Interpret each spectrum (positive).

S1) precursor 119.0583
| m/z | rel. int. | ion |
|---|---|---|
| 92.0477 | 12 | C6H6N+ |
| 93.0501 | 2 |  |
| 102.0333 | 1 | C7H4N+ |
| 119.0607 | 100 | C7H7N2+ precursor |
Annotation: C7H7N2+; most likely C7H6N2 as [M+H]+. No structure assigned. Estimated probability 0.90. RT 26 s.
Ranked candidates for C7H6N2 [M+H]+: Indazole, c1ccc2[nH]ncc2c1, p=0.07; 7-Azaindole, c1cnc2[nH]ccc2c1, p=0.04; something else, p=0.89

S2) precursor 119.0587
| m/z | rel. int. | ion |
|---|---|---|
| 92.0481 | 12 | C6H6N+ |
| 93.0514 | 1 |  |
| 102.0326 | 1 | C7H4N+ |
| 119.0606 | 100 | C7H7N2+ precursor |
Annotation: C7H7N2+; most likely C7H6N2 as [M+H]+. No structure assigned. Estimated probability 0.99. RT 27 s.
Ranked candidates for C7H6N2 [M+H]+: 4-Aminobenzonitrile, N#Cc1ccc(N)cc1, p=0.07; 3-Aminobenzonitril, N#Cc1cccc(N)c1, p=0.04; something else, p=0.89

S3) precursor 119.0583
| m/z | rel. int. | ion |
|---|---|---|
| 92.0480 | 13 | C6H6N+ |
| 93.0500 | 2 |  |
| 102.0324 | 1 | C7H4N+ |
| 117.0447 | 1 |  |
| 119.0603 | 100 | C7H7N2+ precursor |
Annotation: C7H7N2+; most likely C7H6N2 as [M+H]+. No structure assigned. Estimated probability 0.90. RT 28 s.
Ranked candidates for C7H6N2 [M+H]+: Indazole, c1ccc2[nH]ncc2c1, p=0.07; 7-Azaindole, c1cnc2[nH]ccc2c1, p=0.04; something else, p=0.89

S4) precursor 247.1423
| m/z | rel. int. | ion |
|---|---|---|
| 55.0277 | 4 |  |
| 97.0598 | 3 |  |
| 111.0386 | 4 |  |
| 113.1356 | 4 |  |
| 119.0586 | 26 | C7H7N2+ |
| 120.0592 | 5 |  |
| 131.0610 | 6 | C8H7N2+ |
| 132.0672 | 12 |  |
| 145.0816 | 3 |  |
| 147.9385 | 3 |  |
| 158.0931 | 3 |  |
| 161.0557 | 4 |  |
| 161.9352 | 4 |  |
| 171.0942 | 6 |  |
| 172.0148 | 4 |  |
| 172.1044 | 4 |  |
| 174.0998 | 4 |  |
| 174.9246 | 3 |  |
| 175.0220 | 3 |  |
| 175.1231 | 100 | C11H15N2+ |
| 175.1836 | 3 |  |
| 176.1302 | 16 |  |
| 181.0315 | 3 |  |
| 182.0885 | 4 |  |
| 183.0901 | 9 | C12H11N2+ |
| 184.0986 | 9 |  |
| 189.1022 | 11 | C11H13N2O+ |
| 196.1077 | 3 |  |
| 199.1216 | 3 |  |
| 200.1327 | 4 |  |
| 204.1418 | 3 |  |
| 213.1007 | 14 | C13H13N2O+ |
| 229.1026 | 4 |  |
| 229.1339 | 6 | C14H17N2O+ |
| 231.1136 | 6 | C13H15N2O2+ |
| 247.1441 | 10 | C14H19N2O2+ precursor |
Annotation: Precursor ion composition C14H19N2O2+; no structure assigned. RT 148 s.

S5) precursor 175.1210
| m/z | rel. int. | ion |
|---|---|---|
| 104.0480 | 1 |  |
| 119.0600 | 10 | C7H7N2+ |
| 131.0607 | 43 | C8H7N2+ |
| 132.0693 | 100 |  |
| 133.0717 | 14 |  |
| 145.0764 | 18 | C9H9N2+ |
| 146.0825 | 5 |  |
| 175.1248 | 88 | C11H15N2+ precursor |
Annotation: Ion formula C11H15N2+; adduct and structure open. Estimated probability 1.00. RT 168 s.

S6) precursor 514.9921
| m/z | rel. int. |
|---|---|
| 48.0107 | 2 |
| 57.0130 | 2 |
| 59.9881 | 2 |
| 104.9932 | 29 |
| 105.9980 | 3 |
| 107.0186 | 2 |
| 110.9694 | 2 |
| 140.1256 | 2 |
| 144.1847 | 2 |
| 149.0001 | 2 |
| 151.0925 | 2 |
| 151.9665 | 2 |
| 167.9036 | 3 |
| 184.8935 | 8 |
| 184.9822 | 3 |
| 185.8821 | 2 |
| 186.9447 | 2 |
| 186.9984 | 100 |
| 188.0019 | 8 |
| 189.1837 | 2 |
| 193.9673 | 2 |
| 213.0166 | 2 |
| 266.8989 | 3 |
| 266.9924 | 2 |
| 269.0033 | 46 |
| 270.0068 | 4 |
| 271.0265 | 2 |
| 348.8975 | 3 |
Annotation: C13H19BrF2KN4O8+ fits the precursor and fragments; [M+K]+ of C13H19BrF2N4O8. Structure not assigned. RT 632 s.

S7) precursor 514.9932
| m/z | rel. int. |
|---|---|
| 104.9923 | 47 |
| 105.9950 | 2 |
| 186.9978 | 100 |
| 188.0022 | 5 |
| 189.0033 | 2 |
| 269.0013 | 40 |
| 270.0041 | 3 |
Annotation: Best formula C12H17BrF2N2O13 as [M+H]+; not identified further. RT 637 s.

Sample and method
MS platform: impact
Extract: aerosol headspace collection
Method: injection 10 uL
Material: sea spray aerosol
Study: CAICE CARB C18 Aerosol Headspace Samples Maxis Impact LCMS Runs
